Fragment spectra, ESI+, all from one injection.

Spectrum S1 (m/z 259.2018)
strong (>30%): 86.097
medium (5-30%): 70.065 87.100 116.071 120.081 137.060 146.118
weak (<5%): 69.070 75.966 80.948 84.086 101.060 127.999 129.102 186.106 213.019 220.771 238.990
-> Main product ions: 146.118 C7H16NO2+, 86.097 C5H12N+. C13H27N2O3+; most likely C13H26N2O3 as [M+H]+. No structure assigned. RT 2.8 min.

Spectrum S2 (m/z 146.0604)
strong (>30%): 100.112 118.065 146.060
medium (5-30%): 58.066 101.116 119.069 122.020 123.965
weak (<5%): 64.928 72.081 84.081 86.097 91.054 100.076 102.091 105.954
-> Ion formula C9H8NO+; adduct and structure open. RT 2.9 min.

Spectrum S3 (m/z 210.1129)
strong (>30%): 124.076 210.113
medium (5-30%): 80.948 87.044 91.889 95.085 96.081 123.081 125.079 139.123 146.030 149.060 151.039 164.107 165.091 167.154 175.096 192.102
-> Fragments: 164.107 C10H14NO+, 124.076 C7H10NO+. C11H16NO3+; most likely C11H15NO3 as [M+H]+. No structure assigned. RT 3.0 min.

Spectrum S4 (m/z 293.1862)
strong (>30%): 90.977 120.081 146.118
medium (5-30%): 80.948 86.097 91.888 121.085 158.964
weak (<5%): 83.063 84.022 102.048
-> Assigned ions: 146.118 C7H16NO2+, 120.081 C8H10N+, 86.097 C5H12N+. C16H25N2O3+; most likely C16H24N2O3 as [M+H]+. No structure assigned. RT 3.1 min.
Candidates for C16H24N2O3 [M+H]+, with the chance of each: COC(=O)C(CC(C)C)NC(=O)C(N)Cc1ccccc1 35%; not listed 65%

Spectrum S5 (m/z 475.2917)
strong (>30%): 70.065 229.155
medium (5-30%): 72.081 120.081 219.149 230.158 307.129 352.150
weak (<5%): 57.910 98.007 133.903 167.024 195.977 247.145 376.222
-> Fragment formulas: 307.129 C15H19N2O5+, 229.155 C11H21N2O3+, 219.149 C13H19N2O+, 120.081 C8H10N+, 72.081 C4H10N+, 70.065 C4H8N+. C25H39N4O5+; most likely C25H38N4O5 as [M+H]+. No structure assigned. Likely class: Polypeptides. RT 3.1 min.
Candidates for C25H38N4O5 [M+H]+, with the chance of each: CCC(C)C(NC(=O)C1CCCN1C(=O)C(Cc1ccccc1)NC(=O)C(N)C(C)C)C(=O)O (in silico) 8%; CC(C)CC(NC(=O)C1CCCN1C(=O)C(Cc1ccccc1)NC(=O)C(N)C(C)C)C(=O)O (in silico) 7%; not listed 85%

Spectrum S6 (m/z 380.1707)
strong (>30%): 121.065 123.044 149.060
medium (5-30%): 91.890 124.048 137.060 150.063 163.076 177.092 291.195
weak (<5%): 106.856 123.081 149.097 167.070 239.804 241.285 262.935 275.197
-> Peaks explained: 149.060 C9H9O2+, 123.044 C7H7O2+, 121.065 C8H9O+. C19H26NO7+; most likely C19H22O7 as [M+NH4]+. No structure assigned. RT 3.1 min.

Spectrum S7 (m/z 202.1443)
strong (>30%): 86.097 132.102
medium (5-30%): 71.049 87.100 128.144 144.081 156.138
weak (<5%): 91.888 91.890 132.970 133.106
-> Main product ions: 132.102 C6H14NO2+, 86.097 C5H12N+. C10H20NO3+; most likely C10H19NO3 as [M+H]+. No structure assigned. RT 3.2 min.

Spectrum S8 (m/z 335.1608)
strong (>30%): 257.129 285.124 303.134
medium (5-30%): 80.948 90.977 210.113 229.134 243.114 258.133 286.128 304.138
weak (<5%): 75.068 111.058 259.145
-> Fragment formulas: 303.134 C16H19N2O4+, 285.124 C16H17N2O3+, 257.129 C15H17N2O2+. C17H23N2O5+; most likely C17H22N2O5 as [M+H]+. No structure assigned. RT 3.3 min.

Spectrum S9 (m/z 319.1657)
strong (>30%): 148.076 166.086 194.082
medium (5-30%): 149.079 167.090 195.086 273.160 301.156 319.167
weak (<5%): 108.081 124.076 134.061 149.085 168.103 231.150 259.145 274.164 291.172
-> Fragment formulas: 166.086 C9H12NO2+, 148.076 C9H10NO+. C17H23N2O4+; most likely C17H22N2O4 as [M+H]+. No structure assigned. RT 3.3 min.

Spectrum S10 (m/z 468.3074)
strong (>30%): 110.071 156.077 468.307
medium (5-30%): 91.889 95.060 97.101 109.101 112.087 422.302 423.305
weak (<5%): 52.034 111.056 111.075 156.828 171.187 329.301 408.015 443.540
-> Fragment formulas: 422.302 C23H40N3O4+, 156.077 C6H10N3O2+, 112.087 C5H10N3+, 110.071 C5H8N3+, 109.101 C8H13+, 95.060 C5H7N2+. C24H42N3O6+; most likely C24H41N3O6 as [M+H]+. No structure assigned. RT 3.3 min.

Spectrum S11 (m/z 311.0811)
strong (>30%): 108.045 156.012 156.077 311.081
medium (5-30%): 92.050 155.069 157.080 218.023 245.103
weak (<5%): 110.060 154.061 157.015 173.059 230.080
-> Fragments: 156.077 C6H10N3O2+, 156.012 C6H6NO2S+, 108.045 C6H6NO+. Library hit: Sulfadimethoxine; C12H14N4O4S; [M+H]+; N(c1cc(OC)nc(OC)n1)S(=O)(=O)c1ccc(N)cc1. Could also be Sulfadoxine (COc1ncnc(NS(=O)(=O)c2ccc(N)cc2)c1OC). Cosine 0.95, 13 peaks. RT 3.4 min.

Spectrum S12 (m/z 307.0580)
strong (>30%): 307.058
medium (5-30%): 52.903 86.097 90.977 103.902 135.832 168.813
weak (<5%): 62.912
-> No confident match or formula. RT 3.4 min.

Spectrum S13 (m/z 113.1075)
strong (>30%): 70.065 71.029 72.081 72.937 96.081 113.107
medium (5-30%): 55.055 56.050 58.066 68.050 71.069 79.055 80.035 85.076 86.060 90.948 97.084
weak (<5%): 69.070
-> Fragments: 96.081 C6H10N+, 85.076 C4H9N2+, 72.081 C4H10N+, 70.065 C4H8N+, 58.066 C3H8N+, 55.055 C4H7+. Ion formula C6H13N2+; adduct and structure open. RT 3.5 min.

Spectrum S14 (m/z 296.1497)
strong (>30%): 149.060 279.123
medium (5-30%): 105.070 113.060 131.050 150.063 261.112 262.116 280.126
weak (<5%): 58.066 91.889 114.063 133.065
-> Fragments: 279.123 C15H19O5+, 261.112 C15H17O4+, 149.060 C9H9O2+. C15H22NO5+; most likely C15H18O5 as [M+NH4]+. No structure assigned. RT 3.5 min.
Candidates for C15H18O5 [M+NH4]+, with the chance of each: CC(CC(=O)CC(C)c1ccc(C(=O)O)cc1)C(=O)O (in silico) 12%; not listed 88%

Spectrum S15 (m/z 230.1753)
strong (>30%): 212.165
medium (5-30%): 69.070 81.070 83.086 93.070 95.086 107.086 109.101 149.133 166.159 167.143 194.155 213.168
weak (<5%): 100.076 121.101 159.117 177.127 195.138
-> Assigned ions: 212.165 C12H22NO2+, 166.159 C11H20N+. C12H24NO3+; most likely C12H23NO3 as [M+H]+. No structure assigned. Likely class: Fatty Acyls. RT 3.5 min.
Candidates for C12H23NO3 [M+H]+, with the chance of each: 12-amino-12-oxododecanoic acid, NC(=O)CCCCCCCCCCC(=O)O (in silico) 21%; not listed 79%

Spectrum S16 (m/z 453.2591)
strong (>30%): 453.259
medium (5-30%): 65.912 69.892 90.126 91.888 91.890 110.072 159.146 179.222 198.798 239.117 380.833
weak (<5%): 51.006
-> Not annotated. RT 3.5 min.

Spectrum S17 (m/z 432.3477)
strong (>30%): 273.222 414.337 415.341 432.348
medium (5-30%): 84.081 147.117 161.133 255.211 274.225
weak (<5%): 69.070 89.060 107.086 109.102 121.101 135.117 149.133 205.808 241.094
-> Assigned ions: 414.337 C27H44NO2+, 273.222 C19H29O+. C27H46NO3+; most likely C27H45NO3 as [M+H]+. No structure assigned. Likely class: Steroids and steroid derivatives. RT 3.5 min.
Candidates for C27H45NO3 [M+H]+, with the chance of each: CC1CNC2(OC3CC4C5CCC6CC(O)CCC6(C)C5CCC4(C)C3C2C)C(O)C1 9%; CC1CNC2C(C)C3C(CC4C5CCC6CC(O)CCC6(C)C5CCC43C)OC2(O)C1 4%; CC1CNC2(CC1O)OC1CC3C4CCC5CC(O)CCC5(C)C4CCC3(C)C1C2C 4%; not listed 83%

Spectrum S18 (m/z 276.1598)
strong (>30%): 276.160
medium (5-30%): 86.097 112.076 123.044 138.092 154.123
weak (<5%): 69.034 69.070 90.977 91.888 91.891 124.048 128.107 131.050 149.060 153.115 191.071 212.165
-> Fragment formulas: 123.044 C7H7O2+, 86.097 C5H12N+. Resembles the [M+H]+ spectrum of Piperanine (O=C(C=CCCc1ccc2c(c1)OCO2)N1CCCCC1, m/z 288.1594); the precursor differs by -C. So [M+H]+ of C16H21NO3. Treat the relationship as a lead only. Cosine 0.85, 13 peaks. RT 3.6 min.

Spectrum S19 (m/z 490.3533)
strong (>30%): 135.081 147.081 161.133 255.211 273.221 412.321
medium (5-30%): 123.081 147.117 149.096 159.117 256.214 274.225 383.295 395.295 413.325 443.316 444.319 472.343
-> Peaks explained: 412.321 C27H42NO2+, 273.221 C19H29O+, 135.081 C9H11O+. Ion formula C29H48NO5+; adduct and structure open. RT 3.6 min.

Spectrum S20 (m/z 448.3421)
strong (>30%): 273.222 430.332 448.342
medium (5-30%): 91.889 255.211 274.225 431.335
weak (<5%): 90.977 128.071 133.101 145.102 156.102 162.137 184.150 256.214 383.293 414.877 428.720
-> Fragment formulas: 430.332 C27H44NO3+, 273.222 C19H29O+, 255.211 C19H27+, 156.102 C8H14NO2+. Ion formula C27H46NO4+; adduct and structure open. RT 3.7 min.

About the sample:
Sample origin: Homo sapiens
MS platform: Q Exactive
Preparation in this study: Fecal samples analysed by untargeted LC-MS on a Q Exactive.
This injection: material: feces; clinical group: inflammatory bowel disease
Data set: IBD Stool Samples Metabolomics
Keywords: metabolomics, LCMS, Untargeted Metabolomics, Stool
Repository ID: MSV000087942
